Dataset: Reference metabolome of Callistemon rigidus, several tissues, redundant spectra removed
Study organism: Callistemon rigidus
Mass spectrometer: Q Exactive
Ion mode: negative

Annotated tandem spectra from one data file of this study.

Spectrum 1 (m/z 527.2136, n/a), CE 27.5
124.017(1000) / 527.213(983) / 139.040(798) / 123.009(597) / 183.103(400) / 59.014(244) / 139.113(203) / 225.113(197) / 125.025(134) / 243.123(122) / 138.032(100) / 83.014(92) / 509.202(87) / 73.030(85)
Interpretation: Ion formula C25H35O12-; adduct and structure open. (p = 0.98).
Peaks:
  m/z 527.213 precursor
  m/z 509.202 C25H33O11- loss of H2O
  m/z 243.123 C12H19O5-
  m/z 225.113 C12H17O4-
  m/z 183.103 C10H15O3-
  m/z 139.113 C9H15O-
  m/z 139.040 C7H7O3-
  m/z 138.032 C7H6O3-•
  m/z 125.025 C6H5O3-
  m/z 124.017 C6H4O3-•
  m/z 83.014 C4H3O2-
  m/z 73.030 C3H5O2-
  m/z 59.014 C2H3O2-

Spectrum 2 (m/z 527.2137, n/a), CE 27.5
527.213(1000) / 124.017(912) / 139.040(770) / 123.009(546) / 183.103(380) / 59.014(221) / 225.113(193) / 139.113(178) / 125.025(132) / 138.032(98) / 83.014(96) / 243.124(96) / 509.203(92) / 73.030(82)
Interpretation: Ion formula C25H35O12-; adduct and structure open. (p = 0.98).
Peaks:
  m/z 527.213 precursor
  m/z 509.203 C25H33O11- loss of H2O
  m/z 243.124 C12H19O5-
  m/z 225.113 C12H17O4-
  m/z 183.103 C10H15O3-
  m/z 139.113 C9H15O-
  m/z 139.040 C7H7O3-
  m/z 138.032 C7H6O3-•
  m/z 125.025 C6H5O3-
  m/z 124.017 C6H4O3-•
  m/z 83.014 C4H3O2-
  m/z 73.030 C3H5O2-
  m/z 59.014 C2H3O2-

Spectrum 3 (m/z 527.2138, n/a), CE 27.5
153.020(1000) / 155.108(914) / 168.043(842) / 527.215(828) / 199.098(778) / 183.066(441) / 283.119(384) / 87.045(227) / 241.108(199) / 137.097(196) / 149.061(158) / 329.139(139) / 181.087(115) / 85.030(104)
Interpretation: Likely formula C25H36O12 ([M-H]-, ion C25H35O12-). (p = 0.99).
Peaks:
  m/z 527.215 precursor
  m/z 329.139 C19H21O5- loss of C6H14O7
  m/z 283.119 C14H19O6-
  m/z 241.108 C12H17O5-
  m/z 199.098 C10H15O4-
  m/z 183.066 C9H11O4-
  m/z 181.087 C10H13O3-
  m/z 168.043 C8H8O4-•
  m/z 155.108 C9H15O2-
  m/z 153.020 C7H5O4-
  m/z 149.061 C9H9O2-
  m/z 137.097 C9H13O-
  m/z 87.045 C4H7O2-
  m/z 85.030 C4H5O2-

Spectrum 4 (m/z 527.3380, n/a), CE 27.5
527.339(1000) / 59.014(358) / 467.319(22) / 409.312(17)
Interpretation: Ion formula C32H47O6-; adduct and structure open. (p = 1.00).
Peaks:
  m/z 527.339 precursor
  m/z 467.319 C30H43O4- loss of C2H4O2
  m/z 409.312 C28H41O2- loss of C4H6O4
  m/z 59.014 C2H3O2-

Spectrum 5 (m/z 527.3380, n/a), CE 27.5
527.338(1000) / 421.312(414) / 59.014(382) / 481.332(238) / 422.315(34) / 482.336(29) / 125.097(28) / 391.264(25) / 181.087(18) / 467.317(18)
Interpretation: Ion formula C32H47O6-; adduct and structure open. (p = 0.99).
Peaks:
  m/z 527.338 precursor
  m/z 481.332 C31H45O4- loss of CH2O2
  m/z 467.317 C30H43O4- loss of C2H4O2
  m/z 421.312 C29H41O2- loss of C3H6O4
  m/z 391.264 C27H35O2- loss of C5H12O4
  m/z 181.087 C10H13O3-
  m/z 125.097 C8H13O-
  m/z 59.014 C2H3O2-

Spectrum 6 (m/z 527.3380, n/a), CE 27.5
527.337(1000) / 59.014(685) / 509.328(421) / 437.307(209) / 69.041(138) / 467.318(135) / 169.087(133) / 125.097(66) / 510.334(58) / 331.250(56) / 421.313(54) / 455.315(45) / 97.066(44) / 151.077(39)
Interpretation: Ion formula C32H47O6-; adduct and structure open. (p = 1.00).
Peaks:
  m/z 527.337 precursor
  m/z 509.328 C32H45O5- loss of H2O
  m/z 467.318 C30H43O4- loss of C2H4O2
  m/z 437.307 C29H41O3- loss of C3H6O3
  m/z 421.313 C29H41O2- loss of C3H6O4
  m/z 331.250 C18H35O5- loss of C14H12O
  m/z 169.087 C9H13O3-
  m/z 151.077 C9H11O2-
  m/z 125.097 C8H13O-
  m/z 97.066 C6H9O-
  m/z 59.014 C2H3O2-

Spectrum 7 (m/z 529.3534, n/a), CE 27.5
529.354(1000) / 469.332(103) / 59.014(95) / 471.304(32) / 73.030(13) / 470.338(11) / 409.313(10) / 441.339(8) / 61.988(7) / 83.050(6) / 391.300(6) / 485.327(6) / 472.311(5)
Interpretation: Ion formula C32H49O6-; adduct and structure open. (p = 1.00).
Peaks:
  m/z 529.354 precursor
  m/z 485.327 C30H45O5- loss of C2H4O
  m/z 469.332 C30H45O4- loss of C2H4O2
  m/z 441.339 C29H45O3- loss of C3H4O3
  m/z 409.313 C28H41O2- loss of C4H8O4
  m/z 391.300 C28H39O- loss of C4H10O5
  m/z 83.050 C5H7O-
  m/z 73.030 C3H5O2-
  m/z 59.014 C2H3O2-

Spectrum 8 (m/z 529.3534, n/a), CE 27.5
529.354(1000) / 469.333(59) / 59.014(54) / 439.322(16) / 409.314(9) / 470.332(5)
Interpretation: Ion formula C32H49O6-; adduct and structure open. (p = 1.00).
Peaks:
  m/z 529.354 precursor
  m/z 469.333 C30H45O4- loss of C2H4O2
  m/z 439.322 C29H43O3- loss of C3H6O3
  m/z 59.014 C2H3O2-

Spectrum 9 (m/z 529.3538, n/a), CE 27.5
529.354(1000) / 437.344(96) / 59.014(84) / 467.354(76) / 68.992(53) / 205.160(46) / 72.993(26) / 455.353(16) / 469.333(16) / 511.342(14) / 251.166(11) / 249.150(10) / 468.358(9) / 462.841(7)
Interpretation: Ion formula C32H49O6-; adduct and structure open. (p = 0.99).
Peaks:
  m/z 529.354 precursor
  m/z 511.342 C32H47O5- loss of H2O
  m/z 469.333 C30H45O4- loss of C2H4O2
  m/z 467.354 C31H47O3- loss of CH2O3
  m/z 455.353 C30H47O3- loss of C2H2O3
  m/z 437.344 C30H45O2- loss of C2H4O4
  m/z 251.166 C15H23O3-
  m/z 249.150 C15H21O3-
  m/z 205.160 C14H21O-
  m/z 72.993 C2HO3-
  m/z 59.014 C2H3O2-

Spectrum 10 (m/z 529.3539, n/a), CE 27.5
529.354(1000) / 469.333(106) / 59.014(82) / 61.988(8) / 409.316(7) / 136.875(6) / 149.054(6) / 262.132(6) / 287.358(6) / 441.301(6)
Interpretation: Ion formula C32H49O6-; adduct and structure open. (p = 1.00).
Peaks:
  m/z 529.354 precursor
  m/z 469.333 C30H45O4- loss of C2H4O2
  m/z 441.301 C28H41O4- loss of C4H8O2
  m/z 59.014 C2H3O2-

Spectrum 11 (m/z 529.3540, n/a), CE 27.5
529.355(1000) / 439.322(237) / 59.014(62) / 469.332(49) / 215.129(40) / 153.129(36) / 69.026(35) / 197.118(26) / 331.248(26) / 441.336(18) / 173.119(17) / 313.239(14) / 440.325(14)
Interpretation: Ion formula C32H49O6-; adduct and structure open. (p = 0.98).
Peaks:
  m/z 529.355 precursor
  m/z 469.332 C30H45O4- loss of C2H4O2
  m/z 439.322 C29H43O3- loss of C3H6O3
  m/z 331.248 C18H35O5- loss of C14H14O
  m/z 313.239 C18H33O4-
  m/z 215.129 C11H19O4-
  m/z 197.118 C11H17O3-
  m/z 173.119 C9H17O3-
  m/z 153.129 C10H17O-
  m/z 59.014 C2H3O2-

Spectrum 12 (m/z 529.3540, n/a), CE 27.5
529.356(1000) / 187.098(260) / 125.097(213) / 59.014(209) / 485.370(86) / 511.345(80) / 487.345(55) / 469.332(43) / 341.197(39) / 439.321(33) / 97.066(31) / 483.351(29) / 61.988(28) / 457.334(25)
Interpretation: Ion formula C32H49O6-; adduct and structure open. (p = 0.98).
Peaks:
  m/z 529.356 precursor
  m/z 511.345 C32H47O5- loss of H2O
  m/z 487.345 C30H47O5- loss of C2H2O
  m/z 469.332 C30H45O4- loss of C2H4O2
  m/z 457.334 C29H45O4- loss of C3H4O2
  m/z 439.321 C29H43O3- loss of C3H6O3
  m/z 341.197 C18H29O6- loss of C14H20
  m/z 187.098 C9H15O4-
  m/z 125.097 C8H13O-
  m/z 97.066 C6H9O-
  m/z 59.014 C2H3O2-

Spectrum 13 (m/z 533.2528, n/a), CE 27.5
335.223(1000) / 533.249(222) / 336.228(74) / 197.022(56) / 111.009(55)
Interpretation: Likely formula C26H42O9 ([M+Cl]-, ion C26H42ClO9-). (p = 0.93).
Peaks:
  m/z 533.249 precursor
  m/z 335.223 C20H31O4- loss of C6H11ClO5
  m/z 197.022 C6H10ClO5-
  m/z 111.009 C5H3O3-
Chance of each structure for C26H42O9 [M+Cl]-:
  CC1(C(=O)OC2OC(CO)C(O)C(O)C2O)CCCC2(C)C3CCC4CC3(CCC12)CC4(O)CO (24%)
  CC1(C(O)CO)CC=C2C(CCC3C(C)(C(=O)OC4OC(CO)C(O)C(O)C4O)CCCC23C)C1 (14%)
  CC1(C(=O)OC2OC(CO)C(O)C(O)C2O)CCCC2(C)C1CC(O)C13CC(CO)C(CCC21)C3 (4%)
  something else (58%)

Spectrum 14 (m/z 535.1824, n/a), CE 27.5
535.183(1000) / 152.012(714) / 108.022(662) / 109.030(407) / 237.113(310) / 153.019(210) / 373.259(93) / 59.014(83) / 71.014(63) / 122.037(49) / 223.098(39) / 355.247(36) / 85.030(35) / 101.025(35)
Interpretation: Likely formula C26H32O12 ([M-H]-, ion C26H31O12-). (p = 0.72).
Peaks:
  m/z 535.183 precursor
  m/z 237.113 C13H17O4-
  m/z 223.098 C12H15O4-
  m/z 153.019 C7H5O4-
  m/z 152.012 C7H4O4-•
  m/z 109.030 C6H5O2-
  m/z 108.022 C6H4O2-•
  m/z 101.025 C4H5O3-
  m/z 85.030 C4H5O2-
  m/z 71.014 C3H3O2-
  m/z 59.014 C2H3O2-

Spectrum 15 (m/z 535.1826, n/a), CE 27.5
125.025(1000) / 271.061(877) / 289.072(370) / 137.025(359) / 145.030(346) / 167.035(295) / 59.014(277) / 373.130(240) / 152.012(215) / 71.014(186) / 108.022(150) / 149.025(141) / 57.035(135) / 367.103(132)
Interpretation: Likely formula C26H32O12 ([M-H]-, ion C26H31O12-). (p = 0.96).
Peaks:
  m/z 373.130 C20H21O7- loss of C6H10O5
  m/z 367.103 C17H19O9- loss of C9H12O3
  m/z 289.072 C15H13O6-
  m/z 271.061 C15H11O5-
  m/z 167.035 C8H7O4-
  m/z 152.012 C7H4O4-•
  m/z 149.025 C8H5O3-
  m/z 145.030 C9H5O2-
  m/z 137.025 C7H5O3-
  m/z 125.025 C6H5O3-
  m/z 108.022 C6H4O2-•
  m/z 71.014 C3H3O2-
  m/z 59.014 C2H3O2-
  m/z 57.035 C3H5O-

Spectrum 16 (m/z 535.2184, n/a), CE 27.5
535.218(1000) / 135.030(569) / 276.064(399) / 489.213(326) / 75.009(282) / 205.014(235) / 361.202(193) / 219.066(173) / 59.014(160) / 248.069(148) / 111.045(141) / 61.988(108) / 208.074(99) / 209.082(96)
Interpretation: Ion formula C27H35O11-; adduct and structure open. (p = 0.93).
Peaks:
  m/z 535.218 precursor
  m/z 489.213 C26H33O9- loss of CH2O2
  m/z 361.202 C21H29O5- loss of C6H6O6
  m/z 276.064 C14H12O6-•
  m/z 248.069 C13H12O5-•
  m/z 219.066 C12H11O4-
  m/z 209.082 C11H13O4-
  m/z 208.074 C11H12O4-•
  m/z 135.030 C4H7O5-
  m/z 111.045 C6H7O2-
  m/z 75.009 C2H3O3-
  m/z 59.014 C2H3O2-

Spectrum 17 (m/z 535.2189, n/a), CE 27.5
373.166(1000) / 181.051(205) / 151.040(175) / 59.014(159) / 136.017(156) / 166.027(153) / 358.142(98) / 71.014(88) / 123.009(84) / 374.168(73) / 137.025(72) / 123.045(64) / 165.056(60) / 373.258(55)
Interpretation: Ion formula C27H35O11-; adduct and structure open. Likely class: Lignan glycosides. (p = 0.99).
Peaks:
  m/z 373.166 C21H25O6- loss of C6H10O5
  m/z 181.051 C9H9O4-
  m/z 166.027 C8H6O4-•
  m/z 165.056 C9H9O3-
  m/z 151.040 C8H7O3-
  m/z 137.025 C7H5O3-
  m/z 136.017 C7H4O3-•
  m/z 123.045 C7H7O2-
  m/z 71.014 C3H3O2-
  m/z 59.014 C2H3O2-

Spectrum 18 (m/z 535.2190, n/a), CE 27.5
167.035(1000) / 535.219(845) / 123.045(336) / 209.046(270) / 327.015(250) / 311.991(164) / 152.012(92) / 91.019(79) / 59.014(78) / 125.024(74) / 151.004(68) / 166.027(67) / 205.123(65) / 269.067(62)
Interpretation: Ion formula C27H35O11-; adduct and structure open. (p = 0.99).
Peaks:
  m/z 535.219 precursor
  m/z 269.067 C12H13O7-
  m/z 209.046 C10H9O5-
  m/z 205.123 C13H17O2-
  m/z 167.035 C8H7O4-
  m/z 125.024 C6H5O3-
  m/z 123.045 C7H7O2-
  m/z 59.014 C2H3O2-

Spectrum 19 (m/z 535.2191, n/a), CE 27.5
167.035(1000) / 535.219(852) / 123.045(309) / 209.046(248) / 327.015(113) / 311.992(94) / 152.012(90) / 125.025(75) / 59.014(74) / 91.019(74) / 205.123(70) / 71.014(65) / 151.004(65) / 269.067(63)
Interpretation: Ion formula C27H35O11-; adduct and structure open. (p = 0.99).
Peaks:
  m/z 535.219 precursor
  m/z 269.067 C12H13O7-
  m/z 209.046 C10H9O5-
  m/z 205.123 C13H17O2-
  m/z 167.035 C8H7O4-
  m/z 125.025 C6H5O3-
  m/z 123.045 C7H7O2-
  m/z 71.014 C3H3O2-
  m/z 59.014 C2H3O2-

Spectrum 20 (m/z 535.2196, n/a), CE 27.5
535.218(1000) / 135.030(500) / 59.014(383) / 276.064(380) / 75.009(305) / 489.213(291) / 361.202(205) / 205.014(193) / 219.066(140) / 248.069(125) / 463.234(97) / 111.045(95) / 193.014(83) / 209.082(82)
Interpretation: Ion formula C27H35O11-; adduct and structure open. (p = 0.93).
Peaks:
  m/z 535.218 precursor
  m/z 489.213 C26H33O9- loss of CH2O2
  m/z 463.234 C25H35O8- loss of C2O3
  m/z 361.202 C21H29O5- loss of C6H6O6
  m/z 276.064 C14H12O6-•
  m/z 248.069 C13H12O5-•
  m/z 219.066 C12H11O4-
  m/z 209.082 C11H13O4-
  m/z 193.014 C9H5O5-
  m/z 135.030 C4H7O5-
  m/z 111.045 C6H7O2-
  m/z 75.009 C2H3O3-
  m/z 59.014 C2H3O2-

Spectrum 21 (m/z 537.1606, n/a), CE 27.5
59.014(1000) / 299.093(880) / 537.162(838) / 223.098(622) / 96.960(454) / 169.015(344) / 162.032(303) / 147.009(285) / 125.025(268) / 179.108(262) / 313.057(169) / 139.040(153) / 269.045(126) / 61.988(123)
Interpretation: Tentative composition C25H29O13-. (p = 0.60).
Peaks:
  m/z 537.162 precursor
  m/z 313.057 C13H13O9-
  m/z 299.093 C17H15O5-
  m/z 269.045 C15H9O5-
  m/z 223.098 C12H15O4-
  m/z 179.108 C11H15O2-
  m/z 169.015 C7H5O5-
  m/z 162.032 C9H6O3-•
  m/z 139.040 C7H7O3-
  m/z 125.025 C6H5O3-
  m/z 59.014 C2H3O2-

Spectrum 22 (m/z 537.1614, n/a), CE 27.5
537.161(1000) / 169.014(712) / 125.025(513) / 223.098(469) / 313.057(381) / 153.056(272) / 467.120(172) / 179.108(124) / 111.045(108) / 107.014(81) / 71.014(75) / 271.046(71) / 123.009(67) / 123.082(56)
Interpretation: Ion formula C25H29O13-; adduct and structure open. (p = 1.00).
Peaks:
  m/z 537.161 precursor
  m/z 467.120 C21H23O12- loss of C4H6O
  m/z 313.057 C13H13O9-
  m/z 271.046 C11H11O8-
  m/z 223.098 C12H15O4-
  m/z 179.108 C11H15O2-
  m/z 169.014 C7H5O5-
  m/z 153.056 C8H9O3-
  m/z 125.025 C6H5O3-
  m/z 123.082 C8H11O-
  m/z 111.045 C6H7O2-
  m/z 71.014 C3H3O2-

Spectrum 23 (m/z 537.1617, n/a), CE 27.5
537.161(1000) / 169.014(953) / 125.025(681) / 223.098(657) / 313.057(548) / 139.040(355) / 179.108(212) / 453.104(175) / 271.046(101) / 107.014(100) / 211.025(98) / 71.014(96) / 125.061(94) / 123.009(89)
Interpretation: Ion formula C25H29O13-; adduct and structure open. Likely class: Organooxygen compounds. (p = 1.00).
Peaks:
  m/z 537.161 precursor
  m/z 453.104 C20H21O12- loss of C5H8O
  m/z 313.057 C13H13O9-
  m/z 271.046 C11H11O8-
  m/z 223.098 C12H15O4-
  m/z 211.025 C9H7O6-
  m/z 179.108 C11H15O2-
  m/z 169.014 C7H5O5-
  m/z 139.040 C7H7O3-
  m/z 125.061 C7H9O2-
  m/z 125.025 C6H5O3-
  m/z 71.014 C3H3O2-

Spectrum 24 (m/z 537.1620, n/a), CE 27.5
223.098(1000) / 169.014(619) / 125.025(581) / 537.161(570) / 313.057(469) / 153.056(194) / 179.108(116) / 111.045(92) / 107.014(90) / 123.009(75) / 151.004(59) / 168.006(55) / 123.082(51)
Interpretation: Ion formula C25H29O13-; adduct and structure open. (p = 1.00).
Peaks:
  m/z 537.161 precursor
  m/z 313.057 C13H13O9-
  m/z 223.098 C12H15O4-
  m/z 179.108 C11H15O2-
  m/z 169.014 C7H5O5-
  m/z 153.056 C8H9O3-
  m/z 125.025 C6H5O3-
  m/z 123.082 C8H11O-
  m/z 111.045 C6H7O2-

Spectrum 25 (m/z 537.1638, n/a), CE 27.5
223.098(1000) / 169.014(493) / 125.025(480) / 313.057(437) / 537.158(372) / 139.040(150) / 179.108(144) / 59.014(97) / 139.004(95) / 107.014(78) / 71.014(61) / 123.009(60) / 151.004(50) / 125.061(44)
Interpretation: Ion formula C25H29O13-; adduct and structure open. (p = 1.00).
Peaks:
  m/z 537.158 precursor
  m/z 313.057 C13H13O9-
  m/z 223.098 C12H15O4-
  m/z 179.108 C11H15O2-
  m/z 169.014 C7H5O5-
  m/z 139.040 C7H7O3-
  m/z 125.061 C7H9O2-
  m/z 125.025 C6H5O3-
  m/z 71.014 C3H3O2-
  m/z 59.014 C2H3O2-

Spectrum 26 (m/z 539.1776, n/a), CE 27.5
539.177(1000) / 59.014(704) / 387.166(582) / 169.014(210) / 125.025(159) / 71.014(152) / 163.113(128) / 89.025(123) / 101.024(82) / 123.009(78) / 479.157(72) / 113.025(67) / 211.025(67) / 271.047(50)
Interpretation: Ion formula C25H31O13-; adduct and structure open. (p = 1.00).
Peaks:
  m/z 539.177 precursor
  m/z 479.157 C23H27O11- loss of C2H4O2
  m/z 387.166 C18H27O9- loss of C7H4O4
  m/z 271.047 C11H11O8-
  m/z 211.025 C9H7O6-
  m/z 169.014 C7H5O5-
  m/z 163.113 C11H15O-
  m/z 125.025 C6H5O3-
  m/z 113.025 C5H5O3-
  m/z 101.024 C4H5O3-
  m/z 89.025 C3H5O3-
  m/z 71.014 C3H3O2-
  m/z 59.014 C2H3O2-

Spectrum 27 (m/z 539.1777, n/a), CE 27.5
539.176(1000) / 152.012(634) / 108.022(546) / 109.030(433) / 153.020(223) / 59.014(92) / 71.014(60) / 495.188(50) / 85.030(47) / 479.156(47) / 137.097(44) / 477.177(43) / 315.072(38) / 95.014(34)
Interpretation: Likely formula C25H32O13 ([M-H]-, ion C25H31O13-). (p = 0.99).
Peaks:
  m/z 539.176 precursor
  m/z 495.188 C24H31O11- loss of CO2
  m/z 479.156 C23H27O11- loss of C2H4O2
  m/z 477.177 C24H29O10- loss of CH2O3
  m/z 315.072 C13H15O9-
  m/z 153.020 C7H5O4-
  m/z 152.012 C7H4O4-•
  m/z 137.097 C9H13O-
  m/z 109.030 C6H5O2-
  m/z 108.022 C6H4O2-•
  m/z 95.014 C5H3O2-
  m/z 85.030 C4H5O2-
  m/z 71.014 C3H3O2-
  m/z 59.014 C2H3O2-

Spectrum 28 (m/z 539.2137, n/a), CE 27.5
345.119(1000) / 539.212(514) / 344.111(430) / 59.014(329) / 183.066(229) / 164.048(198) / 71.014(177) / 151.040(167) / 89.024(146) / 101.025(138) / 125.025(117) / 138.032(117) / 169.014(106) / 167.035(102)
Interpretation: Likely formula C26H36O12 ([M-H]-, ion C26H35O12-). (p = 0.99).
Peaks:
  m/z 539.212 precursor
  m/z 345.119 C15H21O9- loss of C11H14O3
  m/z 344.111 C15H20O9-•
  m/z 183.066 C9H11O4-
  m/z 169.014 C7H5O5-
  m/z 167.035 C8H7O4-
  m/z 164.048 C9H8O3-•
  m/z 151.040 C8H7O3-
  m/z 138.032 C7H6O3-•
  m/z 125.025 C6H5O3-
  m/z 101.025 C4H5O3-
  m/z 89.024 C3H5O3-
  m/z 71.014 C3H3O2-
  m/z 59.014 C2H3O2-

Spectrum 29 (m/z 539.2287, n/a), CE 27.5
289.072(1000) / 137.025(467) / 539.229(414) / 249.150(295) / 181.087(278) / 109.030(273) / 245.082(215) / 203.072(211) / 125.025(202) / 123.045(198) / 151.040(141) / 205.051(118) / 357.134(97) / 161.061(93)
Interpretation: Ion formula C30H35O9-; adduct and structure open. (p = 1.00).
Peaks:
  m/z 539.229 precursor
  m/z 357.134 C20H21O6- loss of C10H14O3
  m/z 289.072 C15H13O6-
  m/z 249.150 C15H21O3-
  m/z 245.082 C14H13O4-
  m/z 205.051 C11H9O4-
  m/z 203.072 C12H11O3-
  m/z 181.087 C10H13O3-
  m/z 161.061 C10H9O2-
  m/z 151.040 C8H7O3-
  m/z 137.025 C7H5O3-
  m/z 125.025 C6H5O3-
  m/z 123.045 C7H7O2-
  m/z 109.030 C6H5O2-

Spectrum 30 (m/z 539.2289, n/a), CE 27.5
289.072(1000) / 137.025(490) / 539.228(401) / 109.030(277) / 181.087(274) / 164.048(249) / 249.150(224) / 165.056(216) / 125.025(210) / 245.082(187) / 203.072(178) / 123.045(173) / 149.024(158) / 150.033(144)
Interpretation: Ion formula C30H35O9-; adduct and structure open. (p = 1.00).
Peaks:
  m/z 539.228 precursor
  m/z 289.072 C15H13O6-
  m/z 249.150 C15H21O3-
  m/z 245.082 C14H13O4-
  m/z 203.072 C12H11O3-
  m/z 181.087 C10H13O3-
  m/z 165.056 C9H9O3-
  m/z 164.048 C9H8O3-•
  m/z 150.033 C8H6O3-•
  m/z 149.024 C8H5O3-
  m/z 137.025 C7H5O3-
  m/z 125.025 C6H5O3-
  m/z 123.045 C7H7O2-
  m/z 109.030 C6H5O2-
